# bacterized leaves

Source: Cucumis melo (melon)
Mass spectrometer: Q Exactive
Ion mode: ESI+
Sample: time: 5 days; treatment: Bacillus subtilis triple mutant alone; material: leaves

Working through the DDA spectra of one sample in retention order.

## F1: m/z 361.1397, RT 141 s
96.081 <6> C6H10N+
108.081 <8> C7H10N+
110.096 <15> C7H12N+
120.081 <6> C8H10N+
124.076 <5> C7H10NO+
136.076 <9> C8H10NO+
138.091 <38> C8H12NO+
146.060 <37> C9H8NO+
148.039 <35> C8H6NO2+
148.076 <4> C9H10NO+
164.071 <13> C9H10NO2+
166.050 <16> C8H8NO3+
166.086 <100> C9H12NO2+
172.039 <6> C10H6NO2+
190.050 <72> C10H8NO3+
253.134 <5> C16H17N2O+
255.113 <12> C15H15N2O2+
271.144 <7> C16H19N2O2+ (loss of C2H2O4)
273.123 <14> C15H17N2O3+ (loss of C3H4O3)
281.128 <5> C17H17N2O2+ (loss of CH4O4)
283.108 <17> C16H15N2O3+ (loss of C2H6O3)
299.139 <25> C17H19N2O3+ (loss of CH2O3)
301.118 <57> C16H17N2O4+ (loss of C2H4O2)
319.131 <7>
What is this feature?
Ion C18H21N2O6+, likely [M+H]+ of C18H20N2O6; structure open.

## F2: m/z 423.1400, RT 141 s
110.097 <23> C7H12N+
120.081 <92> C8H10N+
123.110 <5>
138.091 <31> C8H12NO+
148.076 <79> C9H10NO+
163.039 <7> C9H7O3+
166.087 <18> C9H12NO2+
176.071 <9> C10H10NO2+
177.951 <6>
189.155 <5>
194.081 <7> C10H12NO3+
235.107 <8> C12H15N2O3+
261.073 <7>
275.107 <6>
327.101 <7>
332.112 <10> C17H18NO6+ (loss of C2H5NO3)
349.921 <6>
355.095 <7>
364.136 <8>
377.134 <33> C18H21N2O7+ (loss of CH2O2)
385.183 <6>
405.129 <100> C19H21N2O8+ (loss of H2O)
406.148 <7>
423.134 <40>
Which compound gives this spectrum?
Formula C19H22N2O9 ([M+H]+), rings plus double bonds: 10. No structure assigned.

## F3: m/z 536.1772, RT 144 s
151.039 <100> C8H7O3+
163.039 <61> C9H7O3+
195.065 <7> C10H11O4+
212.092 <41> C10H14NO4+
307.081 <4> C15H15O7+
Which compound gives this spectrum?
Ion formula C25H30NO12+; adduct and structure open.
